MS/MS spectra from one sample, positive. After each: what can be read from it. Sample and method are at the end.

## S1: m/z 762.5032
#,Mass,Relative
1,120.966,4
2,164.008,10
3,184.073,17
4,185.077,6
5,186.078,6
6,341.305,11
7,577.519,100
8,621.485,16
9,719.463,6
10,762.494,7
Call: The ion is C41H74NNaO8P+. This ion alone may not settle the call. It comes off at 8.1 min. Collision energy 22.5.
Fragment ions: 164.008 C2H8NNaO4P+ | 341.305 C21H41O3+ | 621.485 C39H66NaO4+ | 719.463 C39H69NaO8P+

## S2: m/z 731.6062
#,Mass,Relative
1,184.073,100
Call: The ion is C41H84N2O6P+. It comes off at 8.1 min. Collision energy 22.5.
Fragment ions: 184.073 C5H15NO4P+

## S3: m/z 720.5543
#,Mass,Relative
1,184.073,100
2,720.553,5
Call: The ion is C39H79NO8P+. It comes off at 8.1 min. Collision energy 22.5.
Fragment ions: 184.073 C5H15NO4P+ | 720.553 C39H79NO8P+ (precursor)

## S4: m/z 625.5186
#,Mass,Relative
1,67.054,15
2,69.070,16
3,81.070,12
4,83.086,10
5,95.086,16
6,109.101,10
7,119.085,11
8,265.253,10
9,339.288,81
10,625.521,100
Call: The ion is C39H70NaO4+. This ion alone may not settle the call. It comes off at 8.1 min. Collision energy 22.5.
Fragment ions: 67.054 C5H7+ | 69.070 C5H9+ | 81.070 C6H9+ | 83.086 C6H11+ | 95.086 C7H11+ | 109.101 C8H13+ | 119.085 C9H11+ | 265.253 C18H33O+ | 625.521 C39H70NaO4+ (precursor)

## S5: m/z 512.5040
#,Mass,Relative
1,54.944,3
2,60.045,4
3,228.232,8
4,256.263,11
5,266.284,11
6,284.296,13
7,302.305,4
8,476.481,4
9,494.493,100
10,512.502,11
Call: Lipid Cer 32:0;O2 (C32H65NO3, [M+H]+), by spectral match. Only the total of carbons and double bonds is known. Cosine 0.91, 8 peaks. It comes off at 8.1 min. Collision energy 22.5.
Fragment ions: 228.232 C14H30NO+ | 256.263 C16H34NO+ | 266.284 C18H36N+ | 284.296 C18H38NO+ | 302.305 C18H40NO2+ | 476.481 C32H62NO+ | 494.493 C32H64NO2+ | 512.502 C32H66NO3+ (precursor)

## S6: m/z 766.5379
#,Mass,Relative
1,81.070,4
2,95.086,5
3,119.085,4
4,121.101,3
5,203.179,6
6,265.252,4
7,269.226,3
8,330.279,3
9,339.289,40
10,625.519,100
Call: PE 38:5, C43H76NO8P, [M+H]+; phosphatidylethanolamine by its class-specific fragments. Sum composition; the individual chains are not resolved. It comes off at 8.2 min. Collision energy 22.5.
Fragment ions: 95.086 C7H11+ | 203.179 C15H23+ | 339.289 C21H39O3+ | 625.519 C41H69O4+

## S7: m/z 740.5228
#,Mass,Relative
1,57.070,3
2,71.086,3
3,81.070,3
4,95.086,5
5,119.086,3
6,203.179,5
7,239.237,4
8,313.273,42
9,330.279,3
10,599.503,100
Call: [M+H]+ of PE 36:4, C41H74NO8P (rule-based lipid annotation). Only the total of carbons and double bonds is known. It comes off at 8.2 min. Collision energy 22.5.
Fragment ions: 95.086 C7H11+ | 203.179 C15H23+ | 313.273 C19H37O3+ | 599.503 C39H67O4+

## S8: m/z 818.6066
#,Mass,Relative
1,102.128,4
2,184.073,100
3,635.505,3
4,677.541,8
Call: Level 3: PC O-40:7 | C48H84NO7P | [M+H]+. Only the total of carbons and double bonds is known. It comes off at 8.2 min. Collision energy 22.5.
Fragment ions: 184.073 C5H15NO4P+

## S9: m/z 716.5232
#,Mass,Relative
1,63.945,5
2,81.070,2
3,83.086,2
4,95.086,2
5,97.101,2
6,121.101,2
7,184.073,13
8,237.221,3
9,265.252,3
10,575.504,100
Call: The ion is C39H75NO8P+. It comes off at 8.2 min. Collision energy 22.5.
Fragment ions: 184.073 C5H15NO4P+ | 575.504 C37H67O4+

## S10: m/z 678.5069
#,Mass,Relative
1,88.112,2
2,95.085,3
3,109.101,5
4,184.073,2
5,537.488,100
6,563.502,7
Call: Level 3: PE 31:0 | C36H72NO8P | [M+H]+. It comes off at 8.2 min. Collision energy 22.5.
Fragment ions: 109.101 C8H13+ | 537.488 C34H65O4+

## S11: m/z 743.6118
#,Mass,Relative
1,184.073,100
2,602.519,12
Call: Lipid SM 37:2;O2 (C42H83N2O6P, [M+H]+); chains and positions are not fixed. It comes off at 8.2 min. Collision energy 22.5.
Fragment ions: 184.073 C5H15NO4P+

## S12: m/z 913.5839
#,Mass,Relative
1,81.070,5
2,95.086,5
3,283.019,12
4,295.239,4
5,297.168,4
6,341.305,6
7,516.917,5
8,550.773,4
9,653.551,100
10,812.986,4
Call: Lipid PI 40:5 (C49H85O13P, [M+H]+); chains and positions are not fixed. It comes off at 8.2 min. Collision energy 22.5.
Fragment ions: 81.070 C6H9+ | 95.086 C7H11+ | 341.305 C21H41O3+

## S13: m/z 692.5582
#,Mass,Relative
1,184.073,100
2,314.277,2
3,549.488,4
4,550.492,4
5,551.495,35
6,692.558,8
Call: Lipid PC O-30:0 (C38H78NO7P, [M+H]+); chains and positions are not fixed. It comes off at 8.2 min. Collision energy 22.5.
Fragment ions: 184.073 C5H15NO4P+ | 692.558 C38H79NO7P+ (precursor)

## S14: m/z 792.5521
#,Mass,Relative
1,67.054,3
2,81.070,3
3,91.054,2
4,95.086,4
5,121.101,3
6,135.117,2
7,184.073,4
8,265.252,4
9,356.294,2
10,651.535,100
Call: phosphatidylethanolamine; PE 40:6; C45H78NO8P; [M+H]+. It comes off at 8.2 min. Collision energy 22.5.
Fragment ions: 95.086 C7H11+ | 651.535 C43H71O4+

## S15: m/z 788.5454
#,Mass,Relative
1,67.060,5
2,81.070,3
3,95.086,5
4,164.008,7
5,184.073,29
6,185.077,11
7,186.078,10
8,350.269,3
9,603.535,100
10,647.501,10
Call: PS 36:2, C42H78NO10P, [M+H]+; phosphatidylserine by its class-specific fragments. Only the total of carbons and double bonds is known. It comes off at 8.2 min. Collision energy 22.5.
Fragment ions: 95.086 C7H11+ | 603.535 C39H71O4+ | 647.501 C36H72O7P+

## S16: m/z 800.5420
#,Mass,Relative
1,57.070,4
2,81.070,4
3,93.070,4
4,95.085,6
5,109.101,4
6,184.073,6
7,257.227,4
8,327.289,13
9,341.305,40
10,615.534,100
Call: PS 37:3, C43H78NO10P, [M+H]+; phosphatidylserine by its class-specific fragments. Only the total of carbons and double bonds is known. It comes off at 8.3 min. Collision energy 22.5.
Fragment ions: 57.070 C4H9+ | 93.070 C7H9+ | 95.085 C7H11+ | 257.227 C19H29+ | 327.289 C20H39O3+ | 341.305 C21H41O3+ | 615.534 C40H71O4+

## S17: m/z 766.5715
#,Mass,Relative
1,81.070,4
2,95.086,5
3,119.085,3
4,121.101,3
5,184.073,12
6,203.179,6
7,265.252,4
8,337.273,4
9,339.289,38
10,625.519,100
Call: The ion is C44H81NO7P+. It comes off at 8.3 min. Collision energy 22.5.
Fragment ions: 95.086 C7H11+ | 184.073 C5H15NO4P+ | 203.179 C15H23+ | 339.289 C21H39O3+

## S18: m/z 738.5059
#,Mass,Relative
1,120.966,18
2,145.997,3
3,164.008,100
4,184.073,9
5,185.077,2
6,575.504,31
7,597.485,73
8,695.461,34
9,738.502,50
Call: The ion is C39H74NNaO8P+. It comes off at 8.3 min. Collision energy 22.5.
Fragment ions: 164.008 C2H8NNaO4P+ | 597.485 C37H66NaO4+ | 695.461 C37H69NaO8P+ | 738.502 C39H74NNaO8P+ (precursor)

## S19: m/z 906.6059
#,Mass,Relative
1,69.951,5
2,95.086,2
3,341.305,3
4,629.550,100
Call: Lipid: PI 38:3 (C47H85O13P, [M+NH4]+). Sum composition; the individual chains are not resolved. It comes off at 8.3 min. Collision energy 22.5.
Fragment ions: 629.550 C41H73O4+

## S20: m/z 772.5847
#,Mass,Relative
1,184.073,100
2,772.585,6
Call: Likely formula C43H82NO8P ([M+H]+, ion C43H83NO8P+). It comes off at 8.3 min. Collision energy 22.5.
Fragment ions: 184.073 C5H15NO4P+ | 772.585 C43H83NO8P+ (precursor)

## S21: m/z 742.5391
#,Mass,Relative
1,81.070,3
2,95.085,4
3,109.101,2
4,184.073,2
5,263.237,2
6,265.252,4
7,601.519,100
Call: PE 36:3, C41H76NO8P, [M+H]+; phosphatidylethanolamine by its class-specific fragments. It comes off at 8.3 min. Collision energy 22.5.
Fragment ions: 601.519 C39H69O4+

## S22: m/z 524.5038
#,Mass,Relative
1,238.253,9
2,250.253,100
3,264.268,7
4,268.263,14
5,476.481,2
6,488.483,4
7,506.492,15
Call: Likely formula C33H65NO3 ([M+H]+, ion C33H66NO3+). Likely class: Sphingolipids. It comes off at 8.3 min. Collision energy 22.5.
Fragment ions: 238.253 C16H32N+ | 250.253 C17H32N+ | 264.268 C18H34N+ | 268.263 C17H34NO+ | 488.483 C33H62NO+ | 506.492 C33H64NO2+

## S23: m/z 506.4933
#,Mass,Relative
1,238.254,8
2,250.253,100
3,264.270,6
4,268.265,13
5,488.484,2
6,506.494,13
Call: Likely formula C33H65NO3 ([M+H-H2O]+, ion C33H64NO2+). Likely class: Sphingolipids. It comes off at 8.3 min. Collision energy 22.5.
Fragment ions: 238.254 C16H32N+ | 250.253 C17H32N+ | 268.265 C17H34NO+ | 506.494 C33H64NO2+ (precursor)

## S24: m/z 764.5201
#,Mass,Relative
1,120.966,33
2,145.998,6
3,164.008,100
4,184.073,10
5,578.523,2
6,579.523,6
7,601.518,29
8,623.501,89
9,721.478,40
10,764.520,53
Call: The ion is C41H76NNaO8P+. It comes off at 8.3 min. Collision energy 22.5.
Fragment ions: 145.998 C2H6NNaO3P+ | 164.008 C2H8NNaO4P+ | 721.478 C39H71NaO8P+ | 764.520 C41H76NNaO8P+ (precursor)

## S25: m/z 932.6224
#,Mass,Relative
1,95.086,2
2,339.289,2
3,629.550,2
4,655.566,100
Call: [M+NH4]+ of PI 40:4, C49H87O13P (rule-based lipid annotation). It comes off at 8.3 min. Collision energy 22.5.
Fragment ions: 655.566 C43H75O4+

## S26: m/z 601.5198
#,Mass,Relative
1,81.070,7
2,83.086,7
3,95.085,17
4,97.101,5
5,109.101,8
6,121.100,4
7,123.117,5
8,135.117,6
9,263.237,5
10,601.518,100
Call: The ion is C39H69O4+. It comes off at 8.3 min. Collision energy 22.5.
Fragment ions: 81.070 C6H9+ | 83.086 C6H11+ | 95.085 C7H11+ | 97.101 C7H13+ | 109.101 C8H13+ | 121.100 C9H13+ | 123.117 C9H15+ | 135.117 C10H15+ | 263.237 C18H31O+ | 601.518 C39H69O4+ (precursor)

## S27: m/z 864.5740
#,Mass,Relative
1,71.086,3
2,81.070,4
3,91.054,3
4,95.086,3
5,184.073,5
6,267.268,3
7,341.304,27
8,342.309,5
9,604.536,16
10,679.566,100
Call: Lipid: PS 42:6 (C48H82NO10P, [M+H]+). Sum composition; the individual chains are not resolved. It comes off at 8.3 min. Collision energy 22.5.
Fragment ions: 341.304 C21H41O3+

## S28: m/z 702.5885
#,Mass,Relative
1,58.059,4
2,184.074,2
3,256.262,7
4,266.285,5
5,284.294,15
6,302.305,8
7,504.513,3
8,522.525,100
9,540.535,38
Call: Lipid HexCer 34:0;O2 (C40H79NO8, [M+H]+), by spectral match. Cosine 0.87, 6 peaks. It comes off at 8.3 min. Collision energy 22.5.
Fragment ions: 266.285 C18H36N+ | 284.294 C18H38NO+ | 504.513 C34H66NO+ | 522.525 C34H68NO2+ | 540.535 C34H70NO3+

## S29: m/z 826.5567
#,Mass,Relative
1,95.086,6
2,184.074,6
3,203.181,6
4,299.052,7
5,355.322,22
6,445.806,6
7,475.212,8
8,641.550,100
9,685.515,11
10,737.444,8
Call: Lipid: PS 39:4 (C45H80NO10P, [M+H]+). It comes off at 8.4 min. Collision energy 22.5.
Fragment ions: 95.086 C7H11+ | 203.181 C15H23+ | 299.052 C9H16O9P+ | 355.322 C22H43O3+ | 475.212 C22H36O9P+ | 641.550 C42H73O4+ | 685.515 C39H74O7P+

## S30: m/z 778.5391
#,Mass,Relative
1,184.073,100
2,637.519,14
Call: The ion is C44H77NO8P+. It comes off at 8.4 min. Collision energy 22.5.
Fragment ions: 184.073 C5H15NO4P+ | 637.519 C42H69O4+

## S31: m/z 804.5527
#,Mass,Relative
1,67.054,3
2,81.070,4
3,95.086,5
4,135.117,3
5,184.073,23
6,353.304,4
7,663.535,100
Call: The ion is C46H79NO8P+. Likely class: Glycerophospholipids. It comes off at 8.4 min. Collision energy 22.5.
Fragment ions: 95.086 C7H11+ | 184.073 C5H15NO4P+ | 353.304 C22H41O3+ | 663.535 C44H71O4+

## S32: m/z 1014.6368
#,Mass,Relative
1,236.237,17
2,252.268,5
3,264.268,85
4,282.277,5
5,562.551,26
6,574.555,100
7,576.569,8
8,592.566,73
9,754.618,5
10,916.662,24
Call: No annotation. It comes off at 8.4 min. Collision energy 22.5.

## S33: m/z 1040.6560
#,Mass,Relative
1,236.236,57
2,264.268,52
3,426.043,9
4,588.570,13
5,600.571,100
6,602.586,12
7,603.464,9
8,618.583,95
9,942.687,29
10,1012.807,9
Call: No confident match or formula. It comes off at 8.4 min. Collision energy 22.5.

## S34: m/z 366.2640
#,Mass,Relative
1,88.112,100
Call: The ion is C21H36NO4+. It comes off at 8.4 min. Collision energy 22.5.
Fragment ions: 88.112 C5H14N+
Candidates for C21H32O4 [M+NH4]+, with the chance of each: CC(=O)C1(O)CCC2C3CCC4CC(O)CCC4(C)C3C(=O)CC21C 0.24 | not listed 0.76

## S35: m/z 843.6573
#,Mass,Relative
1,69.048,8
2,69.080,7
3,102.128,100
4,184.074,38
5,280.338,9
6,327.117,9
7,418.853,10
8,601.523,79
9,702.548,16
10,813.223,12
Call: No confident match or formula. It comes off at 8.4 min. Collision energy 22.5.

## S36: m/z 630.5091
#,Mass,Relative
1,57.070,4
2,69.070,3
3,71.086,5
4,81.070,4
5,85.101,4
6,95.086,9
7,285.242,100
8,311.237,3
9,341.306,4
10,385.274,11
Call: C39H64O5, [M+NH4]+: DG 14:0_22:6 or an isomer (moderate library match). Double-bond positions are not determined. It comes off at 8.4 min. Collision energy 22.5.
Fragment ions: 57.070 C4H9+ | 69.070 C5H9+ | 71.086 C5H11+ | 81.070 C6H9+ | 85.101 C6H13+ | 95.086 C7H11+ | 285.242 C17H33O3+ | 311.237 C22H31O+ | 385.274 C25H37O3+

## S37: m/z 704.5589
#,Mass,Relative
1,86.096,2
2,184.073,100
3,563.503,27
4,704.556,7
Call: Lipid PC O-31:1 (C39H78NO7P, [M+H]+); chains and positions are not fixed. It comes off at 8.4 min. Collision energy 22.5.
Fragment ions: 184.073 C5H15NO4P+ | 563.503 C36H67O4+ | 704.556 C39H79NO7P+ (precursor)

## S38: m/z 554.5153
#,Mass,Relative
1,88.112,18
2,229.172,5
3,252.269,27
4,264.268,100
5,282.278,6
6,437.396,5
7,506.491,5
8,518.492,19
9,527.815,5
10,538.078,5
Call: The ion is C34H68NO4+. It comes off at 8.4 min. Collision energy 22.5.
Fragment ions: 88.112 C5H14N+ | 252.269 C17H34N+ | 264.268 C18H34N+ | 282.278 C18H36NO+ | 437.396 C28H53O3+ | 506.491 C33H64NO2+ | 518.492 C34H64NO2+

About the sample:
Source: Homo sapiens
Mass spectrometer: Thermo Q Exactive Orbitrap
Run details: treatment: untreated control; material: HepG2 cells; method: Reversed phase; Acquity CSH C18 (100 x 2.1mm, 1.7um); strain: HepG2; time: 24 h; variable: Control
Title: Monophasic lipidomics extraction in cancer cell line
